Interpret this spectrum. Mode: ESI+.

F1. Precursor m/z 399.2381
109.1014 100 C8H13+
149.0963 84 C10H13O+
97.1014 71 C7H13+
125.0962 71 C8H13O+
399.2382 66 C21H35O7+ (precursor)
189.1125 42 C9H17O4+
121.0650 41 C8H9O+
83.0858 32 C6H11+
107.0857 24 C8H11+
81.0701 24 C6H9+
227.1281 24 C12H19O4+
173.1176 17 C9H17O3+
95.0857 16 C7H11+
119.0860 14 C9H11+
93.0700 14 C7H9+
79.0545 12 C6H7+
91.0543 11 C7H7+
109.0650 10 C7H9O+
111.0805 10 C7H11O+
135.0805 8 C9H11O+
155.1069 8 C9H15O2+
137.0961 7 C9H13O+
Best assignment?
Best ion formula, uncertain: C21H35O7+. May be an in-source fragment. Confidence 0.85. Observed at 336 s.

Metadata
Organism listed for the study: Homo sapiens
Acquired on: Q Exactive
Material: surface swab
Setting: house
Extract: ethanol
Title: Homechem LCMS data
